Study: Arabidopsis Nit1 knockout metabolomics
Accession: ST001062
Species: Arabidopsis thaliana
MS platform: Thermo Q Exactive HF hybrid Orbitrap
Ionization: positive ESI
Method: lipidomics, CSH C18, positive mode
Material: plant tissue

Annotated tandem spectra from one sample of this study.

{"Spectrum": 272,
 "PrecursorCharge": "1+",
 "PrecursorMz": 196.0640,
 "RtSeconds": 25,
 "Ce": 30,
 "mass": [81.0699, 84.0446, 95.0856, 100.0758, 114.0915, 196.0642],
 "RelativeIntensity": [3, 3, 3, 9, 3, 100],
 "annotation": ["C6H9+", "C4H6NO+", "", "C5H10NO+ methylene-morpholinium", "C6H12NO+ (*CCN1CCOCC1)", "precursor"]}
Result: Best structure, with high confidence: MES, O=S(=O)(O)CCN1CCOCC1 (C6H13NO4S, [M+H]+).
Structure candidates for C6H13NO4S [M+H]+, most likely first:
- MES, O=S(=O)(O)CCN1CCOCC1: 0.93
- none of these: 0.07

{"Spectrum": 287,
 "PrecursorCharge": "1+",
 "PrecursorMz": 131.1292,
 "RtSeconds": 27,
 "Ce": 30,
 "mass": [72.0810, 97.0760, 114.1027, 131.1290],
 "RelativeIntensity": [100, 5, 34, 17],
 "annotation": ["C4H10N+ (*CCCCN)", "", "C5H12N3+ loss of NH3", "precursor"]}
Result: Best structure, with high confidence: Agmatine, N=C(N)NCCCCN (C5H14N4, [M+H]+). Likely class: Organonitrogen compounds.
Structure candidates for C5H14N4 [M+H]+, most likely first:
- Agmatine, N=C(N)NCCCCN: 0.93
- none of these: 0.07

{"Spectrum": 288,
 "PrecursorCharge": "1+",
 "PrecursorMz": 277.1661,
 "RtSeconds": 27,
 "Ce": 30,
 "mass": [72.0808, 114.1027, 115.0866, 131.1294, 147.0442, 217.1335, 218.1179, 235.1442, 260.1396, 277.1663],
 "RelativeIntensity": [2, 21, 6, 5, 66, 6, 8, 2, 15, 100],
 "annotation": ["C4H10N+", "C5H12N3+", "C5H11N2O+", "C5H15N4+", "C9H7O2+", "C13H17N2O+ loss of CH4N2O", "C13H16NO2+ loss of CH5N3", "C13H19N2O2+ loss of CH2N2", "C14H18N3O2+ loss of NH3", "precursor"]}
Result: Tentative: Coumaroyl agmatine (C14H20N4O2, [M+H]+), NC(N)=NCCCCNC(=O)C=Cc1ccc(O)cc1, or a close isomer. Class: Cinnamic acids and derivatives.

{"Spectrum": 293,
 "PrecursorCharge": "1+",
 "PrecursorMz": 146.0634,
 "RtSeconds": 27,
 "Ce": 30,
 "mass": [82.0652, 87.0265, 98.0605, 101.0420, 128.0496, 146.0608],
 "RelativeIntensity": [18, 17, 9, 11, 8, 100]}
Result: Not annotated.

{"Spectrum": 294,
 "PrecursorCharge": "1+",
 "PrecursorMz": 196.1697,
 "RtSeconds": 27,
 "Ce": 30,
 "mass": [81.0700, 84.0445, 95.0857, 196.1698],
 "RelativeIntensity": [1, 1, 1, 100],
 "annotation": ["C6H9+", "C4H6NO+", "C7H11+", "precursor"]}
Result: Composition C12H22NO+; not identified further.
